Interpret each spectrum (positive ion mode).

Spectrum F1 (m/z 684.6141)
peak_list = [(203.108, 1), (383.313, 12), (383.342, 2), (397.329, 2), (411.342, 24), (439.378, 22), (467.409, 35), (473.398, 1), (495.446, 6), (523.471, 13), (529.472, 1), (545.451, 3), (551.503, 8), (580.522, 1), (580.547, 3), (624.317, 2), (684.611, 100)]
triacylglycerol; TG 38:0; C41H78O6; [M+NH4]+. tR 9.1 min.
Annotated peaks: 203.108 = C13H15O2+; 383.313 = C23H43O4+; 397.329 = C24H45O4+; 439.378 = C27H51O4+; 467.409 = C29H55O4+; 523.471 = C33H63O4+; 551.503 = C35H67O4+; 580.547 = C40H70NO+; 684.611 = C41H82NO6+ (precursor)

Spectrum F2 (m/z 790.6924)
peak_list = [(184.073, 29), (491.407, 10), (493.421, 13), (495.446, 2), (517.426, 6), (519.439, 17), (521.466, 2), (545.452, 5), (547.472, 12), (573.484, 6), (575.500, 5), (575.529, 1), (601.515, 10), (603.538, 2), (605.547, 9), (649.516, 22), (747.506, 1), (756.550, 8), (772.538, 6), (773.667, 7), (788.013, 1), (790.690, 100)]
triacylglycerol; TG 46:3; C49H88O6; [M+NH4]+. tR 9.6 min.
Annotated peaks: 491.407 = C31H55O4+; 517.426 = C33H57O4+; 519.439 = C33H59O4+; 545.452 = C35H61O4+; 547.472 = C35H63O4+; 573.484 = C37H65O4+; 575.500 = C37H67O4+; 601.515 = C39H69O4+; 603.538 = C39H71O4+; 605.547 = C39H73O4+; 773.667 = C49H89O6+ (NH3 lost); 790.690 = C49H92NO6+ (precursor)

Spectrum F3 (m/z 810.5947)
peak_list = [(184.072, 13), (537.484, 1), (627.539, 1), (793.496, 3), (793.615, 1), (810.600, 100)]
PC 38:4, C46H84NO8P, [M+H]+; phosphatidylcholine by its class-specific fragments. Sum composition; the individual chains are not resolved. tR 9.7 min.
Annotated peaks: 184.072 = C9H12O4+•; 810.600 = C46H85NO8P+ (precursor)

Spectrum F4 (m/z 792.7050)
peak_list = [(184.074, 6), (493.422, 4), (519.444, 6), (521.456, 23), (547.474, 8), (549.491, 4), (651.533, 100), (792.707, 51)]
Lipid: TG 46:2 (C49H90O6, [M+NH4]+). tR 9.8 min.
Annotated peaks: 493.422 = C31H57O4+; 519.444 = C33H59O4+; 521.456 = C33H61O4+; 547.474 = C35H63O4+; 792.707 = C49H94NO6+ (precursor)

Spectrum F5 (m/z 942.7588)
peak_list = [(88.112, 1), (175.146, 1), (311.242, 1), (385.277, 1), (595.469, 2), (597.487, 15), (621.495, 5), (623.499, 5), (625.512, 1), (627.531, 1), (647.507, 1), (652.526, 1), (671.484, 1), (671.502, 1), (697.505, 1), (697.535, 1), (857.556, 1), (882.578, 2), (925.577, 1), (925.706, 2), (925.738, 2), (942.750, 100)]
Ion formula C61H100NO6+; adduct and structure open. (p = 0.99). tR 9.8 min.
Annotated peaks: 595.469 = C39H63O4+; 597.487 = C39H65O4+; 623.499 = C41H67O4+; 627.531 = C41H71O4+; 647.507 = C43H67O4+; 671.502 = C45H67O4+; 697.535 = C44H73O6+; 942.750 = C61H100NO6+ (precursor)

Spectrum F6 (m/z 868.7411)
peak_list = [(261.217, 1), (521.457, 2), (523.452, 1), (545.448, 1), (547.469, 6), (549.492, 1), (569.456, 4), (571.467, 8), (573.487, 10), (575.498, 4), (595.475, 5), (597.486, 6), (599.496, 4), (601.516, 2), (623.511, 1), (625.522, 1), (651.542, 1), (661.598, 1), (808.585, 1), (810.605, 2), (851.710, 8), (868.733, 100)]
Level 3: TG 52:6 | C55H94O6 | [M+NH4]+. tR 9.8 min.
Annotated peaks: 521.457 = C33H61O4+; 523.452 = C36H59O2+; 547.469 = C35H63O4+; 569.456 = C37H61O4+; 571.467 = C37H63O4+; 573.487 = C37H65O4+; 595.475 = C39H63O4+; 597.486 = C39H65O4+; 601.516 = C39H69O4+; 623.511 = C37H69NO6+•; 625.522 = C41H69O4+; 851.710 = C55H95O6+ (NH3 lost); 868.733 = C55H98NO6+ (precursor)

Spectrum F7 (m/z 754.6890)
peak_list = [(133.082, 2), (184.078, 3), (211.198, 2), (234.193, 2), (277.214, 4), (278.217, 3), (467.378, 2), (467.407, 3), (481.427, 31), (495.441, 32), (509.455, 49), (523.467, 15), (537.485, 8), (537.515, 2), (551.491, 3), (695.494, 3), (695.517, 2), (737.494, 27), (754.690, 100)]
[M+NH4]+ of TG 43:0, C46H88O6 (rule-based lipid annotation). tR 9.9 min.
Annotated peaks: 277.214 = C18H29O2+; 467.407 = C29H55O4+; 481.427 = C30H57O4+; 495.441 = C31H59O4+; 509.455 = C32H61O4+; 537.485 = C34H65O4+; 754.690 = C46H92NO6+ (precursor)

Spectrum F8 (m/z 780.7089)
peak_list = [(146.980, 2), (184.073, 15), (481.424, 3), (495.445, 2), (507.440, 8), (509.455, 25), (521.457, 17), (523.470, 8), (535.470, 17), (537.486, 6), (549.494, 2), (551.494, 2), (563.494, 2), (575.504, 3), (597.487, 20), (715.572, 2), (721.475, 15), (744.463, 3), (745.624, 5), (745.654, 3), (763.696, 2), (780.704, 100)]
Lipid: TG 45:1 (C48H90O6, [M+NH4]+). tR 9.9 min.
Annotated peaks: 481.424 = C30H57O4+; 507.440 = C32H59O4+; 509.455 = C32H61O4+; 521.457 = C33H61O4+; 523.470 = C33H63O4+; 535.470 = C34H63O4+; 537.486 = C34H65O4+; 780.704 = C48H94NO6+ (precursor)

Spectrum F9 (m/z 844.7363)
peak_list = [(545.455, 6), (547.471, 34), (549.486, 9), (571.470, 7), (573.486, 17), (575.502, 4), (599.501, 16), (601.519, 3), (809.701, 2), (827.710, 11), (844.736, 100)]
[M+NH4]+ of TG 50:4, C53H94O6 (rule-based lipid annotation). tR 10.0 min.
Annotated peaks: 545.455 = C35H61O4+; 547.471 = C35H63O4+; 549.486 = C35H65O4+; 571.470 = C37H63O4+; 573.486 = C37H65O4+; 575.502 = C37H67O4+; 599.501 = C39H67O4+; 601.519 = C39H69O4+; 809.701 = C53H93O5+ (H2O + NH3 lost); 827.710 = C53H95O6+ (NH3 lost); 844.736 = C53H98NO6+ (precursor)

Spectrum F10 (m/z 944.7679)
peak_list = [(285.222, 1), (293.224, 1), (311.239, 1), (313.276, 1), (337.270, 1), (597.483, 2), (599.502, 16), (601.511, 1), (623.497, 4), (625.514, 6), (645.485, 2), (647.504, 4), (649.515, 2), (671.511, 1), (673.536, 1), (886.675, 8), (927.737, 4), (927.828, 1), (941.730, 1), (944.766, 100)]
Level 3: TG 58:10 | C61H98O6 | [M+NH4]+. Sum composition; the individual chains are not resolved. tR 10.0 min.
Annotated peaks: 311.239 = C22H31O+; 597.483 = C39H65O4+; 599.502 = C39H67O4+; 625.514 = C41H69O4+; 645.485 = C43H65O4+; 647.504 = C43H67O4+; 649.515 = C43H69O4+; 927.737 = C61H99O6+ (NH3 lost); 944.766 = C61H102NO6+ (precursor)

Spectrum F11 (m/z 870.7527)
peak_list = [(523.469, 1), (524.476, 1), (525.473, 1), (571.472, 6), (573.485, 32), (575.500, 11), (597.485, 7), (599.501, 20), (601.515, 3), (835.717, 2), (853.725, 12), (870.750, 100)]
triacylglycerol; TG 52:5; C55H96O6; [M+NH4]+. Only the total of carbons and double bonds is known. tR 10.0 min.
Annotated peaks: 571.472 = C37H63O4+; 573.485 = C37H65O4+; 575.500 = C37H67O4+; 597.485 = C39H65O4+; 599.501 = C39H67O4+; 601.515 = C39H69O4+; 835.717 = C55H95O5+ (H2O + NH3 lost); 853.725 = C55H97O6+ (NH3 lost); 870.750 = C55H100NO6+ (precursor)

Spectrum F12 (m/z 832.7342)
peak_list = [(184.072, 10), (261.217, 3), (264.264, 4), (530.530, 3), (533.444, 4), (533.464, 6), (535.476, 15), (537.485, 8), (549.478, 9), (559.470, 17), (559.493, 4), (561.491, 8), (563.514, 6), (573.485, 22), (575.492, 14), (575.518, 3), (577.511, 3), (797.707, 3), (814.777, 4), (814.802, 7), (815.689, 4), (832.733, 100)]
Level 4: C52H98NO6+. tR 10.1 min.
Annotated peaks: 184.072 = C9H12O4+•; 530.530 = C36H68NO+; 533.444 = C33H59NO4+•; 537.485 = C34H65O4+; 549.478 = C34H63NO4+•; 559.470 = C36H63O4+; 559.493 = C33H67O6+; 561.491 = C36H65O4+; 573.485 = C37H65O4+; 575.492 = C36H65NO4+•; 797.707 = C52H93O5+ (H2O + NH3 lost); 832.733 = C52H98NO6+ (precursor)

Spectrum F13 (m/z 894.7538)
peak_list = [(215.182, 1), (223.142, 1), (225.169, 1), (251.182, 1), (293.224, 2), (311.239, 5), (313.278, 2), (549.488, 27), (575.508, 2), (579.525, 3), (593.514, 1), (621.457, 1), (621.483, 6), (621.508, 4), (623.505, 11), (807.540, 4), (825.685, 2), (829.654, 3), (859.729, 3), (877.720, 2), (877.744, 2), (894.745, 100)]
[M+NH4]+ of TG 54:7, C57H96O6 (rule-based lipid annotation). tR 10.1 min.
Annotated peaks: 549.488 = C35H65O4+; 621.483 = C41H65O4+; 621.508 = C38H69O6+; 623.505 = C41H67O4+; 894.745 = C57H100NO6+ (precursor)

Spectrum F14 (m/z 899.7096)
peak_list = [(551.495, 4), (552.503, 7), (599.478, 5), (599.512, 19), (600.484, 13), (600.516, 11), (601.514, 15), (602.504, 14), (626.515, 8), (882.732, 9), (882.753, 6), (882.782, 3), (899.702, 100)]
Ion formula probably C57H96NaO6+. tR 10.1 min.
Annotated peaks: 599.512 = C41H68NaO+; 600.484 = C40H65NaO2+•; 899.702 = C57H96NaO6+ (precursor)

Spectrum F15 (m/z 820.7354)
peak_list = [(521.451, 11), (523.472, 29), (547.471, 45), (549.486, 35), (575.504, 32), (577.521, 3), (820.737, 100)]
Lipid: TG 48:2 (C51H94O6, [M+NH4]+). tR 10.1 min.
Annotated peaks: 523.472 = C33H63O4+; 547.471 = C35H63O4+; 549.486 = C35H65O4+; 575.504 = C37H67O4+; 577.521 = C37H69O4+; 820.737 = C51H98NO6+ (precursor)

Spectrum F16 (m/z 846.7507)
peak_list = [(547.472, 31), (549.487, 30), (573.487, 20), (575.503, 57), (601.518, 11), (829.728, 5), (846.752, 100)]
Lipid: TG 50:3 (C53H96O6, [M+NH4]+). Only the total of carbons and double bonds is known. tR 10.1 min.
Annotated peaks: 547.472 = C35H63O4+; 549.487 = C35H65O4+; 573.487 = C37H65O4+; 575.503 = C37H67O4+; 601.518 = C39H69O4+; 829.728 = C53H97O6+ (NH3 lost); 846.752 = C53H100NO6+ (precursor)

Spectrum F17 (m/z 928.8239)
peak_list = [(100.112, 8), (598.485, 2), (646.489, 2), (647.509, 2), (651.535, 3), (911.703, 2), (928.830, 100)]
Unknown. tR 10.1 min.

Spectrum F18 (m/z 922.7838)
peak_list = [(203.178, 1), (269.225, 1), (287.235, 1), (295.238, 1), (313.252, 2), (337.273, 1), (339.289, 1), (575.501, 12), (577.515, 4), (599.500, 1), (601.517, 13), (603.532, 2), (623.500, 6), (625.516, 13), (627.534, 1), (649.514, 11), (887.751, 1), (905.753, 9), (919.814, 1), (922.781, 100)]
Lipid: TG 56:7 (C59H100O6, [M+NH4]+). tR 10.2 min.
Annotated peaks: 269.225 = C20H29+; 287.235 = C20H31O+; 313.252 = C22H33O+; 337.273 = C21H37O3+; 339.289 = C21H39O3+; 575.501 = C37H67O4+; 577.515 = C37H69O4+; 599.500 = C39H67O4+; 601.517 = C39H69O4+; 603.532 = C39H71O4+; 623.500 = C41H67O4+; 625.516 = C41H69O4+; 649.514 = C43H69O4+; 887.751 = C59H99O5+ (H2O + NH3 lost); 905.753 = C59H101O6+ (NH3 lost); 922.781 = C59H104NO6+ (precursor)

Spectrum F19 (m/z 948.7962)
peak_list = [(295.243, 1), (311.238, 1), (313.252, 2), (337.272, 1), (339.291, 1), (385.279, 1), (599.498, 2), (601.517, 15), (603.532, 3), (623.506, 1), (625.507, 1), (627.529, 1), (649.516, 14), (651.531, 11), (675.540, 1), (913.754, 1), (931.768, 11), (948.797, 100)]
Lipid: TG 58:8 (C61H102O6, [M+NH4]+). tR 10.2 min.
Annotated peaks: 295.243 = C22H31+; 313.252 = C22H33O+; 337.272 = C21H37O3+; 339.291 = C21H39O3+; 601.517 = C39H69O4+; 603.532 = C39H71O4+; 623.506 = C41H67O4+; 649.516 = C43H69O4+; 651.531 = C43H71O4+; 931.768 = C61H103O6+ (NH3 lost); 948.797 = C61H106NO6+ (precursor)

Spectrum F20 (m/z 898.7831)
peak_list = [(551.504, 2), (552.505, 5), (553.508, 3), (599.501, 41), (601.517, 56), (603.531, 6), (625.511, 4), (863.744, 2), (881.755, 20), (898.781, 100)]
triacylglycerol; TG 54:5; C57H100O6; [M+NH4]+. tR 10.2 min.
Annotated peaks: 599.501 = C39H67O4+; 601.517 = C39H69O4+; 603.531 = C39H71O4+; 863.744 = C57H99O5+ (H2O + NH3 lost); 881.755 = C57H101O6+ (NH3 lost); 898.781 = C57H104NO6+ (precursor)

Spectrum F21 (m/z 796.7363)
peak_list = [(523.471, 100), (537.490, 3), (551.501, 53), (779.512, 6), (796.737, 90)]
[M+NH4]+ of TG 46:0, C49H94O6 (rule-based lipid annotation). tR 10.3 min.
Annotated peaks: 523.471 = C33H63O4+; 551.501 = C35H67O4+; 796.737 = C49H98NO6+ (precursor)

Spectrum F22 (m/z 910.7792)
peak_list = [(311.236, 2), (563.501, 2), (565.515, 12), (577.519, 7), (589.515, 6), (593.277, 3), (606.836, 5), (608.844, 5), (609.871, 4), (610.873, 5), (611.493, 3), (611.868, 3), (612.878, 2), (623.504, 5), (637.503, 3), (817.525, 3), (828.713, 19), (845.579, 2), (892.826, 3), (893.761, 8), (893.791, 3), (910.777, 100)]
Level 4: C58H104NO6+. tR 10.3 min.
Annotated peaks: 311.236 = C22H31O+; 563.501 = C36H67O4+; 565.515 = C36H69O4+; 577.519 = C37H69O4+; 589.515 = C38H69O4+; 611.493 = C39H65NO4+•; 623.504 = C41H67O4+; 637.503 = C41H67NO4+•; 828.713 = C52H94NO6+ (C6H10 lost); 893.761 = C58H101O6+ (NH3 lost); 910.777 = C58H104NO6+ (precursor)

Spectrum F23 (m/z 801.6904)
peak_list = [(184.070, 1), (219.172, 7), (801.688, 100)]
Ion formula probably C49H94NaO6+. tR 10.3 min.
Annotated peaks: 219.172 = C13H24NaO+; 801.688 = C49H94NaO6+ (precursor)

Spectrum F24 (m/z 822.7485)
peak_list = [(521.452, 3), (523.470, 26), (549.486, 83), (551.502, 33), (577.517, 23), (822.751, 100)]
triacylglycerol; TG 48:1; C51H96O6; [M+NH4]+. tR 10.3 min.
Annotated peaks: 523.470 = C33H63O4+; 549.486 = C35H65O4+; 551.502 = C35H67O4+; 577.517 = C37H69O4+; 822.751 = C51H100NO6+ (precursor)

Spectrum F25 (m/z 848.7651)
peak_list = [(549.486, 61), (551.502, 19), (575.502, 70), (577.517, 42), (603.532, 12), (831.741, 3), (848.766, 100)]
[M+NH4]+ of TG 50:2, C53H98O6 (rule-based lipid annotation). tR 10.3 min.
Annotated peaks: 549.486 = C35H65O4+; 551.502 = C35H67O4+; 575.502 = C37H67O4+; 577.517 = C37H69O4+; 603.532 = C39H71O4+; 831.741 = C53H99O6+ (NH3 lost); 848.766 = C53H102NO6+ (precursor)

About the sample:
Organism or sample type: Rattus norvegicus
Study design: Rats selectively bred for low (LCR) or high (HCR) running capacity were sampled at rest or after 10 minutes of exercise. Mitochondria isolated from gastrocnemius muscle were profiled by lipidomics-style LC-MS. The design compares exercise versus rest and the two lines.
Sample metadata: method: positive mode; treatment: rest (no exercise); material: isolated skeletal muscle mitochondria (gastrocnemius); strain: low capacity runner (LCR)
Dataset: Metabolomics Workbench ST000671 - GNPS - LCR/HCR rat mitochondrial study
Keywords: Metabolomics Workbench, ST000671, MS analysis
Accession: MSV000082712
